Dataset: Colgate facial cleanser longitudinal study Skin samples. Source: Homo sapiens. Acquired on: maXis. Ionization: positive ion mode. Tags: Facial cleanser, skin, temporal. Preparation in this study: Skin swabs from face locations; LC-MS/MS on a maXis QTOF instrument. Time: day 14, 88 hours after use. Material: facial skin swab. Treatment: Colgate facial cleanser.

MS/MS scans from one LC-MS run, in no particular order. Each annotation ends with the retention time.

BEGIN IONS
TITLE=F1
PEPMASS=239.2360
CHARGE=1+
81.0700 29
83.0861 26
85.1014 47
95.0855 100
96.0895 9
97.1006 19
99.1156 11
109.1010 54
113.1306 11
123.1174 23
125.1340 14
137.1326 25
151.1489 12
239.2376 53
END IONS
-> Composition C16H31O+; not identified further. Class: Fatty Acyls. Confidence 1.00. Retention time: 7.65 min.
Annotated peaks: 239.2376 precursor; 151.1489 C11H19+ loss of C5H12O; 137.1326 C10H17+; 123.1174 C9H15+; 109.1010 C8H13+; 99.1156 C7H15+; 97.1006 C7H13+; 95.0855 C7H11+; 85.1014 C6H13+; 83.0861 C6H11+; 81.0700 C6H9+

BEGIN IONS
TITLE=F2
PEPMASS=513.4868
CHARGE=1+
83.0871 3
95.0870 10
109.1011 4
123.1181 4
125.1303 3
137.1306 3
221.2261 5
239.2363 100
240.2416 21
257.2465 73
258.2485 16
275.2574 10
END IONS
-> Composition C32H65O4+; not identified further. Confidence 0.96. Retention time: 7.66 min.
Annotated peaks: 275.2574 C16H35O3+; 257.2465 C16H33O2+; 239.2363 C16H31O+; 221.2261 C16H29+; 109.1011 C8H13+

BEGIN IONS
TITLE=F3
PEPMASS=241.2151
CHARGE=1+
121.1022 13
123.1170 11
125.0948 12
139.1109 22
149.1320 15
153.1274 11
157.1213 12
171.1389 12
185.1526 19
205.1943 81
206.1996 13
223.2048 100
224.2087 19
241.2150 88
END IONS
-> Ion C15H29O2+, likely [M+H]+ of C15H28O2; structure open. Confidence 0.94. Retention time: 6.83 min.
Annotated peaks: 241.2150 precursor; 223.2048 C15H27O+ loss of H2O; 205.1943 C15H25+ loss of 2 H2O; 185.1526 C11H21O2+ loss of C4H8; 171.1389 C10H19O2+ loss of C5H10; 157.1213 C9H17O2+ loss of C6H12; 153.1274 C10H17O+ loss of C5H12O; 139.1109 C9H15O+; 125.0948 C8H13O+; 123.1170 C9H15+; 121.1022 C9H13+

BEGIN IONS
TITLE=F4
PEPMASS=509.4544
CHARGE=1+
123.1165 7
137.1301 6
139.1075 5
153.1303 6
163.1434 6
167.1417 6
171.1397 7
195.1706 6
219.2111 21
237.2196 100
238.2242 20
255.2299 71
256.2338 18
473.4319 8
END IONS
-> Composition C32H61O4+; not identified further. This ion alone may not settle the call. Confidence 0.98. Retention time: 7.19 min.
Annotated peaks: 473.4319 C32H57O2+ loss of 2 H2O; 255.2299 C16H31O2+; 237.2196 C16H29O+; 219.2111 C16H27+; 167.1417 C11H19O+; 123.1165 C9H15+

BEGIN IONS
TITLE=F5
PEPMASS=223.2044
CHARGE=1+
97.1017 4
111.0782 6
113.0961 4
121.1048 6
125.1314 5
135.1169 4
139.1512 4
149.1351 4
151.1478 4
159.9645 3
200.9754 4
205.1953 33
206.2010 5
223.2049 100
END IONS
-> Ion C15H27O+, likely [M+H]+ of C15H26O; structure open. Confidence 0.90. Retention time: 6.89 min.
Annotated peaks: 223.2049 precursor; 205.1953 C15H25+ loss of H2O; 151.1478 C11H19+ loss of C4H8O; 135.1169 C10H15+ loss of C5H12O; 125.1314 C9H17+ loss of C6H10O; 113.0961 C7H13O+; 97.1017 C7H13+
Candidates for C15H26O [M+H]+, with the chance of each: Guaiol(-), CC1CCC(C(C)(C)O)CC2=C1CCC2C, p=0.34; Patchoulol, CC1CCC2(O)C(C)(C)C3CCC2(C)C1C3, p=0.05; 1,4,4,11-tetramethyltricyclo[5.3.1.03,8]undecan-3-ol, CC1C2CCC(C)(C)C3(O)CC1(C)CCC23, p=0.05; something else, p=0.56

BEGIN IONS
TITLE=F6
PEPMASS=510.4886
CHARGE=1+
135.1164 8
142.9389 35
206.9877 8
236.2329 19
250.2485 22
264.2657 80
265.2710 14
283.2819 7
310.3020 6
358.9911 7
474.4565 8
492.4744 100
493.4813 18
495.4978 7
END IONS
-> Lipid: Cer 18:1;O2/14:0 (C32H63NO3, [M+H]+). Retention time: 9.37 min.
Annotated peaks: 492.4744 C32H62NO2+ loss of H2O; 135.1164 C10H15+

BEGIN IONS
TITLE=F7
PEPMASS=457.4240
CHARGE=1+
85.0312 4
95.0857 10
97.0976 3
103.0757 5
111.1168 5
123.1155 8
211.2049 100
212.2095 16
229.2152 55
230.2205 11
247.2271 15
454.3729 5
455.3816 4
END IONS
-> Composition C28H57O4+; not identified further. Confidence 0.99. Retention time: 7.03 min.
Annotated peaks: 247.2271 C14H31O3+; 229.2152 C14H29O2+; 211.2049 C14H27O+; 123.1155 C9H15+; 111.1168 C8H15+; 103.0757 C5H11O2+; 95.0857 C7H11+

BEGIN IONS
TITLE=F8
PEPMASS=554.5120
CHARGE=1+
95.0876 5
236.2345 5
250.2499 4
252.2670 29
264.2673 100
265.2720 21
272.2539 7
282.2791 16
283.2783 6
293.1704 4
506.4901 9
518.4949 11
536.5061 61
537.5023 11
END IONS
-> Ion C34H68NO4+, likely [M+H]+ of C34H67NO4; structure open. Class: Organooxygen compounds. Confidence 0.95. Retention time: 9.59 min.
Annotated peaks: 536.5061 C34H66NO3+ loss of H2O; 518.4949 C34H64NO2+ loss of 2 H2O; 506.4901 C33H64NO2+ loss of CH4O2; 282.2791 C18H36NO+; 264.2673 C18H34N+; 252.2670 C17H34N+

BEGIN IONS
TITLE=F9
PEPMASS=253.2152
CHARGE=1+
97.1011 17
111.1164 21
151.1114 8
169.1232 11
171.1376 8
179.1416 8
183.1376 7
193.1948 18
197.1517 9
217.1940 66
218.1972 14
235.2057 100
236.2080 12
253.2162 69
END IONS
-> Composition C16H29O2+; not identified further. Confidence 0.99. Retention time: 6.76 min.
Annotated peaks: 253.2162 precursor; 235.2057 C16H27O+ loss of H2O; 217.1940 C16H25+ loss of 2 H2O; 197.1517 C12H21O2+ loss of C4H8; 193.1948 C14H25+ loss of C2H4O2; 183.1376 C11H19O2+ loss of C5H10; 179.1416 C12H19O+ loss of C4H10O; 171.1376 C10H19O2+ loss of C6H10; 169.1232 C10H17O2+ loss of C6H12; 151.1114 C10H15O+; 111.1164 C8H15+; 97.1011 C7H13+

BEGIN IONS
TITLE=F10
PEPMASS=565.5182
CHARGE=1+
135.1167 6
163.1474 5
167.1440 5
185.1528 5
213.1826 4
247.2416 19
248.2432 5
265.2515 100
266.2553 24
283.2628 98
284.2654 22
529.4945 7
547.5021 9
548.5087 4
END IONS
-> Composition C36H69O4+; not identified further. Class: Fatty Acyls. Confidence 1.00. Retention time: 7.80 min.
Annotated peaks: 529.4945 C36H65O2+ loss of 2 H2O; 283.2628 C18H35O2+; 265.2515 C18H33O+; 247.2416 C18H31+; 185.1528 C11H21O2+; 167.1440 C11H19O+; 163.1474 C12H19+; 135.1167 C10H15+

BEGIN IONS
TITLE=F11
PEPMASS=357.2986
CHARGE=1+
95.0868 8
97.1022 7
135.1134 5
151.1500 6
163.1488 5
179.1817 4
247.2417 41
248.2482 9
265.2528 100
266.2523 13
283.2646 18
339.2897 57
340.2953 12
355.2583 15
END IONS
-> C21H40O4, [M+H]+: MG 18:1 or an isomer (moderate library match). The chain is known only by its carbons and double bonds. (monoacylglycerol). Retention time: 7.38 min.
Annotated peaks: 339.2897 C21H39O3+ loss of H2O; 283.2646 C18H35O2+ loss of C3H6O2; 265.2528 C18H33O+ loss of C3H8O3; 247.2417 C18H31+; 163.1488 C12H19+; 97.1022 C7H13+

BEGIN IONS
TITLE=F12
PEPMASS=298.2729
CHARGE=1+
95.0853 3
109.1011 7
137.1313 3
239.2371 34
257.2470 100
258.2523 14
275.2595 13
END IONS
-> Composition C18H36NO2+; not identified further. Confidence 0.95. Retention time: 7.68 min.
Annotated peaks: 257.2470 C16H33O2+ loss of C2H3N; 239.2371 C16H31O+ loss of C2H5NO; 109.1011 C8H13+

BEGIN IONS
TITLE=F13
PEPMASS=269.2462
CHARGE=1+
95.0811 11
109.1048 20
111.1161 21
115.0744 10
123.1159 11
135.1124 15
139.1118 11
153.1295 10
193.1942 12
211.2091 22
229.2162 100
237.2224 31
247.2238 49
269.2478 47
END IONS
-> Composition C17H33O2+; not identified further. Confidence 0.92. Retention time: 6.91 min.
Annotated peaks: 269.2478 precursor; 237.2224 C16H29O+ loss of CH4O; 229.2162 C14H29O2+ loss of C3H4; 193.1942 C14H25+ loss of C3H8O2; 139.1118 C9H15O+; 123.1159 C9H15+; 115.0744 C6H11O2+; 111.1161 C8H15+

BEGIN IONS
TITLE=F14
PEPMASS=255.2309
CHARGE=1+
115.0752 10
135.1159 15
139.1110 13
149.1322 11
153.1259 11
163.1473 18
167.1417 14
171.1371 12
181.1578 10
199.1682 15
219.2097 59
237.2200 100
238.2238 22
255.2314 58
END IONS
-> Composition C16H31O2+; not identified further. May be an in-source fragment. Confidence 1.00. Retention time: 7.16 min.
Annotated peaks: 255.2314 precursor; 237.2200 C16H29O+ loss of H2O; 219.2097 C16H27+ loss of 2 H2O; 199.1682 C12H23O2+ loss of C4H8; 181.1578 C12H21O+ loss of C4H10O; 171.1371 C10H19O2+ loss of C6H12; 167.1417 C11H19O+ loss of C5H12O; 153.1259 C10H17O+; 139.1110 C9H15O+; 135.1159 C10H15+; 115.0752 C6H11O2+

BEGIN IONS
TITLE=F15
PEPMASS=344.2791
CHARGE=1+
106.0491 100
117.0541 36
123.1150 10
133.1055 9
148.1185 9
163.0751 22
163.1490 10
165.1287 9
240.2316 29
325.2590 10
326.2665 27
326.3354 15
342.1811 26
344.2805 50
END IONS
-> Composition C19H38NO4+; not identified further. Confidence 0.97. Retention time: 6.51 min.
Annotated peaks: 344.2805 precursor; 326.2665 C19H36NO3+ loss of H2O; 240.2316 C15H30NO+; 163.1490 C12H19+; 163.0751 C10H11O2+; 117.0541 C5H9O3+; 106.0491 C3H8NO3+

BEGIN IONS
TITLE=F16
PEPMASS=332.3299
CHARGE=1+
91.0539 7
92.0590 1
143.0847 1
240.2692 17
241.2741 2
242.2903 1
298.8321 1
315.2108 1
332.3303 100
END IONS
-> [M]+ of C23H42N: Benzyl-dimethyl-tetradecylammonium, CCCCCCCCCCCCCC[N+](C)(C)Cc1ccccc1, or an isomer much like it. Class: Benzene and substituted derivatives. Confidence 0.97. Retention time: 6.48 min.
Annotated peaks: 332.3303 precursor; 240.2692 C16H34N+ loss of C7H8; 91.0539 C7H7+
Candidates for C23H42N [M]+, with the chance of each: Benzyl-dimethyl-tetradecylammonium, CCCCCCCCCCCCCC[N+](C)(C)Cc1ccccc1, p=0.97; something else, p=0.03
